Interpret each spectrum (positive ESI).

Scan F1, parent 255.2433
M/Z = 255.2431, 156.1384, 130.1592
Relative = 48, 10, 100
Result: C15H31N2O+; most likely C15H30N2O as [M+H]+. No structure assigned. Class: Organic carbonic acids and derivatives. Elutes at 6.7 min.
Ranked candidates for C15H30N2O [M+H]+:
  1,1-dibutyl-3-cyclohexylurea, CCCCN(CCCC)C(=O)NC1CCCCC1: 0.32
  3-cyclohexyl-1,1-bis(2-methylpropyl)urea, CC(C)CN(CC(C)C)C(=O)NC1CCCCC1: 0.17
  none of these: 0.51
Peaks:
  255.2431 = C15H31N2O+ (precursor)
  156.1384 = C9H18NO+ loss of C6H13N
  130.1592 = C8H20N+ loss of C7H11NO

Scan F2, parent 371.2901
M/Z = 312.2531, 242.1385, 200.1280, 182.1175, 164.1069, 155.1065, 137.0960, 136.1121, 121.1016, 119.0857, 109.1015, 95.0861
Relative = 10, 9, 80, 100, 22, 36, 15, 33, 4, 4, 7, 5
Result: C20H39N2O4+; most likely C20H35NO4 as [M+NH4]+. No structure assigned. Class: Fatty Acyls. Elutes at 6.9 min.
Peaks:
  312.2531 = C18H34NO3+ loss of C2H5NO
  242.1385 = C12H20NO4+ loss of C8H19N
  200.1280 = C10H18NO3+ loss of C10H21NO
  182.1175 = C10H16NO2+ loss of C10H23NO2
  164.1069 = C10H14NO+
  155.1065 = C9H15O2+
  137.0960 = C9H13O+
  136.1121 = C9H14N+
  109.1015 = C8H13+
  95.0861 = C7H11+

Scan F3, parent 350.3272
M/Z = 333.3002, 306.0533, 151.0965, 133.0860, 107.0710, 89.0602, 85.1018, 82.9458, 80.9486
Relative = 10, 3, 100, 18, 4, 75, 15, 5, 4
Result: C19H44NO4+; most likely C19H40O4 as [M+NH4]+. No structure assigned. Class: Organooxygen compounds. Elutes at 7.1 min.
Ranked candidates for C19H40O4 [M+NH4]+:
  2-[2-(2-tridecoxyethoxy)ethoxy]ethanol, CCCCCCCCCCCCCOCCOCCOCCO: 0.50
  2-[2-(2-tridecan-2-yloxyethoxy)ethoxy]ethanol, CCCCCCCCCCCC(C)OCCOCCOCCO: 0.09
  none of these: 0.41
Peaks:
  333.3002 = C19H41O4+ loss of NH3
  151.0965 = C6H15O4+ loss of C13H29N
  107.0710 = C4H11O3+
  85.1018 = C6H13+

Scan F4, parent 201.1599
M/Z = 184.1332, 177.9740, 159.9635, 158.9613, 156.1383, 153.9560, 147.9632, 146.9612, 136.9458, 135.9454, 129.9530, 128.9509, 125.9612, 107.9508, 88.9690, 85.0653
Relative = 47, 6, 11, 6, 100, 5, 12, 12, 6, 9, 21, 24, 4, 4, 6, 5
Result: C10H21N2O2+; most likely C10H20N2O2 as [M+H]+. No structure assigned. Elutes at 3.2 min.
Ranked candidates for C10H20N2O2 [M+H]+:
  2-(2,2-dimethylpropanoylamino)-3-methylbutanamide, CC(C)C(NC(=O)C(C)(C)C)C(N)=O: 0.09
  3-methyl-2-(pentanoylamino)butanamide, CCCCC(=O)NC(C(N)=O)C(C)C: 0.04
  none of these: 0.87
Peaks:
  184.1332 = C10H18NO2+ loss of NH3
  156.1383 = C9H18NO+ loss of CH3NO
  85.0653 = C5H9O+ loss of C5H12N2O

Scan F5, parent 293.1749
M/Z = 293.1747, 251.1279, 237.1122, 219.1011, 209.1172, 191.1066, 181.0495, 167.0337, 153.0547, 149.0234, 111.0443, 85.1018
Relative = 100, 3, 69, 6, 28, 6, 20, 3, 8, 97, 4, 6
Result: C17H25O4+; most likely C17H24O4 as [M+H]+. No structure assigned. Elutes at 6.7 min.
Peaks:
  293.1747 = C17H25O4+ (precursor)
  237.1122 = C13H17O4+ loss of C4H8
  219.1011 = C13H15O3+ loss of C4H10O
  209.1172 = C12H17O3+ loss of C5H8O
  191.1066 = C12H15O2+ loss of C5H10O2
  181.0495 = C9H9O4+ loss of C8H16
  153.0547 = C8H9O3+ loss of C9H16O
  149.0234 = C8H5O3+ loss of C9H20O
  111.0443 = C6H7O2+ loss of C11H18O2
  85.1018 = C6H13+

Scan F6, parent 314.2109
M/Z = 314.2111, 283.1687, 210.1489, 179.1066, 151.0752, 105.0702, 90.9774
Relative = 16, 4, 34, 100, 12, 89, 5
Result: C20H28NO2+; most likely C20H27NO2 as [M+H]+. No structure assigned. Class: Benzene and substituted derivatives. Elutes at 3.9 min.
Ranked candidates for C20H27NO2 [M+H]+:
  COc1ccc(CC(C)N(C)C(C)c2ccccc2)cc1OC (in silico): 0.19
  none of these: 0.81
Peaks:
  314.2111 = C20H28NO2+ (precursor)
  210.1489 = C12H20NO2+ loss of C8H8
  179.1066 = C11H15O2+ loss of C9H13N
  151.0752 = C9H11O2+ loss of C11H17N
  105.0702 = C8H9+

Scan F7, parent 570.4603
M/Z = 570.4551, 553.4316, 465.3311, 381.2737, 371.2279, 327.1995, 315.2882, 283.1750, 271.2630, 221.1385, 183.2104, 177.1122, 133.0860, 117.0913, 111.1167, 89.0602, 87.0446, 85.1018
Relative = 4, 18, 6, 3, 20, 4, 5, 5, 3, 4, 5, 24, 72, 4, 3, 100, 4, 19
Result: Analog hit: Polidocanol | CCCCCCCCCCCCOCCOCCOCCOCCOCCOCCOCCOCCOCCO | [M+NH4]+ | delta -30.0106 | -CH2O. That gives C29H60O9 ([M+NH4]+). The formula is firmer than the structure. Elutes at 7.0 min.
Peaks:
  570.4551 = C29H64NO9+ (precursor)
  553.4316 = C29H61O9+ loss of NH3
  371.2279 = C16H35O9+ loss of C13H29N
  283.1750 = C12H27O7+
  271.2630 = C17H35O2+
  221.1385 = C10H21O5+
  183.2104 = C13H27+
  177.1122 = C8H17O4+
  133.0860 = C6H13O3+
  117.0913 = C6H13O2+
  111.1167 = C8H15+
  89.0602 = C4H9O2+
  87.0446 = C4H7O2+
  85.1018 = C6H13+

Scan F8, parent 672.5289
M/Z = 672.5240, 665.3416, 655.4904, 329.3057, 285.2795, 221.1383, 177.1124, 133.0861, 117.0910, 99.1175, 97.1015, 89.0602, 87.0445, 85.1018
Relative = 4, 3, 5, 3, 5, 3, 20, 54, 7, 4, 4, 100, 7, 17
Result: C34H74NO11+; most likely C34H70O11 as [M+NH4]+. No structure assigned. Class: Organooxygen compounds. Elutes at 7.2 min.
Ranked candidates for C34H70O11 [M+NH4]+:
  CCCCCCCCCCCCCCOCCOCCOCCOCCOCCOCCOCCOCCOCCOCCO: 0.50
  none of these: 0.50
Peaks:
  672.5240 = C34H74NO11+ (precursor)
  285.2795 = C18H37O2+
  177.1124 = C8H17O4+
  133.0861 = C6H13O3+
  117.0910 = C6H13O2+
  99.1175 = C7H15+
  89.0602 = C4H9O2+
  87.0445 = C4H7O2+
  85.1018 = C6H13+

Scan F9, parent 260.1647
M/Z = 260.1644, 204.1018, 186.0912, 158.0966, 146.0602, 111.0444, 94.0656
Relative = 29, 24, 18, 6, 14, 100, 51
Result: C16H22NO2+; most likely C16H21NO2 as [M+H]+. No structure assigned. Class: Benzene and substituted derivatives. Elutes at 6.6 min.
Peaks:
  260.1644 = C16H22NO2+ (precursor)
  204.1018 = C12H14NO2+ loss of C4H8
  186.0912 = C12H12NO+ loss of C4H10O
  158.0966 = C11H12N+ loss of C5H10O2
  146.0602 = C9H8NO+ loss of C7H14O
  111.0444 = C6H7O2+ loss of C10H15N
  94.0656 = C6H8N+ loss of C10H14O2

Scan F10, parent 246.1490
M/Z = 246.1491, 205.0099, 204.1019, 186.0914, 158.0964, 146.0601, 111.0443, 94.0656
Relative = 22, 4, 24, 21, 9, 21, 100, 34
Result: C15H20NO2+; most likely C15H19NO2 as [M+H]+. No structure assigned. Elutes at 6.4 min.
Peaks:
  246.1491 = C15H20NO2+ (precursor)
  204.1019 = C12H14NO2+ loss of C3H6
  186.0914 = C12H12NO+ loss of C3H8O
  158.0964 = C11H12N+ loss of C4H8O2
  146.0601 = C9H8NO+ loss of C6H12O
  111.0443 = C6H7O2+ loss of C9H13N
  94.0656 = C6H8N+ loss of C9H12O2

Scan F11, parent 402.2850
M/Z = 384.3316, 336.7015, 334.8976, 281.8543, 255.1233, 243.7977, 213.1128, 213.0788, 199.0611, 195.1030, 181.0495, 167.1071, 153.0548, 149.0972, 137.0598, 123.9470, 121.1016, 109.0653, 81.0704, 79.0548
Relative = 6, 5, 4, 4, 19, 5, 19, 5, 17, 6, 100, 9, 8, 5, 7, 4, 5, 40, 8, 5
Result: C21H40NO6+; most likely C21H36O6 as [M+NH4]+. No structure assigned. Elutes at 6.9 min.
Ranked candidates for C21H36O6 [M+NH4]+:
  tributyl cyclohexane-1,2,4-tricarboxylate, CCCCOC(=O)C1CCC(C(=O)OCCCC)C(C(=O)OCCCC)C1: 0.22
  tributyl cyclohexane-1,2,3-tricarboxylate, CCCCOC(=O)C1CCCC(C(=O)OCCCC)C1C(=O)OCCCC: 0.13
  tributyl cyclohexane-1,3,5-tricarboxylate, CCCCOC(=O)C1CC(C(=O)OCCCC)CC(C(=O)OCCCC)C1: 0.11
  tris(2-methylpropyl) cyclohexane-1,2,3-tricarboxylate, CC(C)COC(=O)C1CCCC(C(=O)OCC(C)C)C1C(=O)OCC(C)C: 0.09
  tris(2-methylpropyl) cyclohexane-1,3,5-tricarboxylate, CC(C)COC(=O)C1CC(C(=O)OCC(C)C)CC(C(=O)OCC(C)C)C1: 0.07
  none of these: 0.38
Peaks:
  213.1128 = C11H17O4+ loss of C10H23NO2
  199.0611 = C9H11O5+
  181.0495 = C9H9O4+
  167.1071 = C10H15O2+
  153.0548 = C8H9O3+
  149.0972 = C10H13O+
  137.0598 = C8H9O2+
  121.1016 = C9H13+
  109.0653 = C7H9O+
  81.0704 = C6H9+
  79.0548 = C6H7+

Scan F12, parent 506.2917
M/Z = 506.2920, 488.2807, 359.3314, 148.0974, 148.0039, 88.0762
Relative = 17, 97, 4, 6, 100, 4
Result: C26H45NNaO5S+; most likely C26H45NO5S as [M+Na]+. No structure assigned. Class: Steroids and steroid derivatives. Elutes at 6.8 min.
Ranked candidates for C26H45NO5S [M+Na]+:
  CC(CCC(=O)NCCS(=O)(=O)O)C1CCC2C3C(O)CC4CCCCC4(C)C3CCC12C: 0.08
  CC(CCC(=O)NCCS(=O)(=O)O)C1CCC2C3CCC4CC(O)CCC4(C)C3CC(C)C12: 0.04
  none of these: 0.88
Peaks:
  506.2920 = C26H45NNaO5S+ (precursor)
  488.2807 = C26H43NNaO4S+ loss of H2O
  148.0974 = C6H14NO3+

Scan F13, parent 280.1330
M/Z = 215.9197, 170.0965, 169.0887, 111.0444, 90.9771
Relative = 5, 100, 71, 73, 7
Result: The ion is C18H18NO2+. Elutes at 5.9 min.
Peaks:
  170.0965 = C12H12N+ loss of C6H6O2
  169.0887 = C12H11N+•
  111.0444 = C6H7O2+ loss of C12H11N

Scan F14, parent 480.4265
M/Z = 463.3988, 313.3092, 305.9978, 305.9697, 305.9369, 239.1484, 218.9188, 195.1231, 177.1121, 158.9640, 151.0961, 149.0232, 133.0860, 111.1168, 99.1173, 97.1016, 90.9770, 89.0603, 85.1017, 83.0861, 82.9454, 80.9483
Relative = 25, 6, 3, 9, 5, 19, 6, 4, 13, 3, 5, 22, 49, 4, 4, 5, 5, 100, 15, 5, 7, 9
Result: C26H58NO6+; most likely C26H54O6 as [M+NH4]+. No structure assigned. Class: Organooxygen compounds. Elutes at 7.7 min.
Ranked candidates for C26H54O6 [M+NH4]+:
  2-[2-[2-[2-(2-hexadecoxyethoxy)ethoxy]ethoxy]ethoxy]ethanol, CCCCCCCCCCCCCCCCOCCOCCOCCOCCOCCO: 0.43
  none of these: 0.57
Peaks:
  463.3988 = C26H55O6+ loss of NH3
  239.1484 = C10H23O6+
  195.1231 = C8H19O5+
  151.0961 = C6H15O4+
  99.1173 = C7H15+
  97.1016 = C7H13+
  85.1017 = C6H13+
  83.0861 = C6H11+

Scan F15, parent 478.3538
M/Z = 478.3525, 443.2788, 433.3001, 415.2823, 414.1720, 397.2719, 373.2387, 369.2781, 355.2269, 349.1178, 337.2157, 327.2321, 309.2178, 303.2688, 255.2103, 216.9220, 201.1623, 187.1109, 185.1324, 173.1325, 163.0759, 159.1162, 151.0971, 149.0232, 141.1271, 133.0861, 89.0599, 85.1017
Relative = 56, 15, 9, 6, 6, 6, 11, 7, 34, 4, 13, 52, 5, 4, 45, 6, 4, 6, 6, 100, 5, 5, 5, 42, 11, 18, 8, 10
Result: C28H48NO5+; most likely C28H44O5 as [M+NH4]+. No structure assigned. Class: Prenol lipids. Elutes at 6.9 min.
Ranked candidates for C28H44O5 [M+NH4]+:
  CCOCCOCCOCCOC(=O)C1(C)CCCC2(C)c3ccc(C(C)C)cc3CCC12 (in silico): 0.20
  none of these: 0.80
Peaks:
  478.3525 = C28H48NO5+ (precursor)
  369.2781 = C25H37O2+ loss of C3H11NO3
  303.2688 = C21H35O+ loss of C7H13NO4
  255.2103 = C19H27+
  185.1324 = C14H17+
  173.1325 = C13H17+
  163.0759 = C10H11O2+
  159.1162 = C12H15+
  151.0971 = C6H15O4+
  149.0232 = C8H5O3+
  141.1271 = C9H17O+
  85.1017 = C6H13+

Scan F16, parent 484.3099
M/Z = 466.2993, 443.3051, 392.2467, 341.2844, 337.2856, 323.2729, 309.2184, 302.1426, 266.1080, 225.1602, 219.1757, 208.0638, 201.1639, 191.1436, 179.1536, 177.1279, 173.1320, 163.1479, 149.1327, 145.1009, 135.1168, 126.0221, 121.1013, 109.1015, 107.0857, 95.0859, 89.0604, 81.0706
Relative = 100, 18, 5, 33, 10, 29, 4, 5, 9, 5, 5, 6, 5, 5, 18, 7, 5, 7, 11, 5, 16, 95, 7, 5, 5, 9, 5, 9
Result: Tentative: Taurolithocholic acid (C26H45NO5S, [M+H]+), CC(CCC(=O)NCCS(=O)(=O)O)C1CCC2C3CCC4CC(O)CCC4(C)C3CCC12C, or a close isomer. Compound class: Lipids and lipid-like molecules > Steroids and steroid derivatives. Elutes at 6.7 min.
Peaks:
  466.2993 = C26H44NO4S+ loss of H2O
  341.2844 = C24H37O+ loss of C2H9NO4S
  323.2729 = C24H35+ loss of C2H11NO5S
  302.1426 = C14H24NO4S+ loss of C12H22O
  208.0638 = C7H14NO4S+
  201.1639 = C15H21+
  191.1436 = C13H19O+
  177.1279 = C12H17O+
  173.1320 = C13H17+
  163.1479 = C12H19+
  149.1327 = C11H17+
  145.1009 = C11H13+
  135.1168 = C10H15+
  126.0221 = C2H8NO3S+
  121.1013 = C9H13+
  109.1015 = C8H13+
  107.0857 = C8H11+
  95.0859 = C7H11+
  81.0706 = C6H9+

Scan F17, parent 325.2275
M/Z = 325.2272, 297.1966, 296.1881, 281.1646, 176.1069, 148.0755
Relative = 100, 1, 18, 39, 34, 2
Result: The ion is C21H29N2O+. Class: Benzene and substituted derivatives. Elutes at 6.7 min.
Peaks:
  325.2272 = C21H29N2O+ (precursor)
  296.1881 = C19H24N2O+•
  281.1646 = C18H21N2O+ loss of C3H8
  176.1069 = C11H14NO+ loss of C10H15N
  148.0755 = C9H10NO+ loss of C12H19N

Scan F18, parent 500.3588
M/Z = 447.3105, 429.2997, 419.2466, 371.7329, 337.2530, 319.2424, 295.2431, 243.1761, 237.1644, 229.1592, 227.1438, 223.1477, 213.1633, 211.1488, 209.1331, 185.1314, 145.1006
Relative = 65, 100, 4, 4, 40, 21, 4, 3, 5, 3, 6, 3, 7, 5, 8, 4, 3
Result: C27H50NO7+; most likely C27H46O7 as [M+NH4]+. No structure assigned. Class: Steroids and steroid derivatives. Elutes at 5.7 min.
Ranked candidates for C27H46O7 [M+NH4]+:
  CC(CCC(=O)OCC(O)CO)C1CCC2C3C(O)CC4CC(O)CCC4(C)C3CC(O)C12C (in silico): 0.09
  CC(CCC(=O)OC(CO)CO)C1CCC2C3C(O)CC4CC(O)CCC4(C)C3CC(O)C12C (in silico): 0.03
  none of these: 0.88
Peaks:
  447.3105 = C27H43O5+ loss of 2 H2O + NH3
  429.2997 = C27H41O4+ loss of H9NO3
  337.2530 = C24H33O+ loss of C3H17NO6
  237.1644 = C18H21+
  227.1438 = C16H19O+
  213.1633 = C16H21+
  211.1488 = C16H19+
  209.1331 = C16H17+

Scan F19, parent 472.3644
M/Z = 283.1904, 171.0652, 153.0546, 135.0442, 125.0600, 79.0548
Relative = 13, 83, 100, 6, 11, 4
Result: C26H50NO6+; most likely C26H46O6 as [M+NH4]+. No structure assigned. Elutes at 7.7 min.
Peaks:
  283.1904 = C16H27O4+ loss of C10H23NO2
  171.0652 = C8H11O4+
  153.0546 = C8H9O3+
  135.0442 = C8H7O2+
  125.0600 = C7H9O2+
  79.0548 = C6H7+

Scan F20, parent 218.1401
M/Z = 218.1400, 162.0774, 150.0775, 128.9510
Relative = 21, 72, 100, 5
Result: The ion is C11H16N5+. Elutes at 3.4 min.
Peaks:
  218.1400 = C11H16N5+ (precursor)
  162.0774 = C7H8N5+ loss of C4H8
  150.0775 = C6H8N5+ loss of C5H8

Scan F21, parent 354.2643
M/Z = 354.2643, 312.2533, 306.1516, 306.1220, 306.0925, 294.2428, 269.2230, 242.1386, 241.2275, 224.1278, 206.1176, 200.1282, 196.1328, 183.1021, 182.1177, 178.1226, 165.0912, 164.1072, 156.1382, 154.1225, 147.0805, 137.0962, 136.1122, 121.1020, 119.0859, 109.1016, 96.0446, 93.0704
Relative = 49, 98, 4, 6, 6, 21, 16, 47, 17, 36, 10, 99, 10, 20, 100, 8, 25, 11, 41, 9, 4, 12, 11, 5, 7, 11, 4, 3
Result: The ion is C20H36NO4+. Elutes at 6.7 min.
Peaks:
  354.2643 = C20H36NO4+ (precursor)
  312.2533 = C18H34NO3+ loss of C2H2O
  294.2428 = C18H32NO2+ loss of C2H4O2
  242.1386 = C12H20NO4+ loss of C8H16
  224.1278 = C12H18NO3+ loss of C8H18O
  200.1282 = C10H18NO3+ loss of C10H18O
  196.1328 = C11H18NO2+ loss of C9H18O2
  183.1021 = C10H15O3+ loss of C10H21NO
  182.1177 = C10H16NO2+ loss of C10H20O2
  178.1226 = C11H16NO+ loss of C9H20O3
  165.0912 = C10H13O2+ loss of C10H23NO2
  164.1072 = C10H14NO+ loss of C10H22O3
  156.1382 = C9H18NO+ loss of C11H18O3
  154.1225 = C9H16NO+
  147.0805 = C10H11O+
  137.0962 = C9H13O+
  136.1122 = C9H14N+
  121.1020 = C9H13+
  119.0859 = C9H11+
  109.1016 = C8H13+

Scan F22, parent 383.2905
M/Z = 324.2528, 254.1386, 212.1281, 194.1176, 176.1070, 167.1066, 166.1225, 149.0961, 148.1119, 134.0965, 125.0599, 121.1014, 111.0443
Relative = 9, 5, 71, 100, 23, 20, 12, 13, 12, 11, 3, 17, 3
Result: C21H39N2O4+; most likely C21H35NO4 as [M+NH4]+. No structure assigned. Elutes at 7.0 min.
Peaks:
  324.2528 = C19H34NO3+ loss of C2H5NO
  254.1386 = C13H20NO4+ loss of C8H19N
  212.1281 = C11H18NO3+ loss of C10H21NO
  194.1176 = C11H16NO2+ loss of C10H23NO2
  176.1070 = C11H14NO+
  167.1066 = C10H15O2+
  166.1225 = C10H16NO+
  149.0961 = C10H13O+
  148.1119 = C10H14N+
  134.0965 = C9H12N+
  121.1014 = C9H13+

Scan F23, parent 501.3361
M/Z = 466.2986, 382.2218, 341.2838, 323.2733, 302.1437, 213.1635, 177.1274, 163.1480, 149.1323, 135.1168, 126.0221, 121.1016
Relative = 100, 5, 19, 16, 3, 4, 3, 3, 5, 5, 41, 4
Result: Taurolithocholic acid, CC(CCC(=O)NCCS(=O)(=O)O)C1CCC2C3CCC4CC(O)CCC4(C)C3CCC12C or a close isomer (C26H45NO5S, [M+NH4]+). Class: Steroids and steroid derivatives. Elutes at 6.8 min.
Ranked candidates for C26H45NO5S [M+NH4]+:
  Taurolithocholic acid, CC(CCC(=O)NCCS(=O)(=O)O)C1CCC2C3CCC4CC(O)CCC4(C)C3CCC12C: 0.42
  CC(CCC(=O)NCCS(=O)(=O)O)C1CCC2C3CCC4CC(O)CCC4(C)C3CC(C)C12: 0.03
  none of these: 0.55
Peaks:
  466.2986 = C26H44NO4S+ loss of H2O + NH3
  341.2838 = C24H37O+ loss of C2H12N2O4S
  323.2733 = C24H35+ loss of C2H14N2O5S
  149.1323 = C11H17+
  135.1168 = C10H15+
  126.0221 = C2H8NO3S+

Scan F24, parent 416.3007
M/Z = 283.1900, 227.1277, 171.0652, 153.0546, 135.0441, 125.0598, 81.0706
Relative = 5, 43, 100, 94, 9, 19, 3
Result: The ion is C22H42NO6+. Class: Carboxylic acids and derivatives. Elutes at 7.2 min.
Peaks:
  283.1900 = C16H27O4+ loss of C6H15NO2
  227.1277 = C12H19O4+ loss of C10H23NO2
  171.0652 = C8H11O4+
  153.0546 = C8H9O3+
  135.0441 = C8H7O2+
  125.0598 = C7H9O2+

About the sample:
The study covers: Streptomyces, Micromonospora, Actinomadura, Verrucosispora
MS platform: Q Exactive
Method: Q Exactive, C18, positive mode
Time: 7 days
Material: bacterial culture crude extract
Medium: medium A1
Extract: ethyl acetate
Strain: PTE-062
Project: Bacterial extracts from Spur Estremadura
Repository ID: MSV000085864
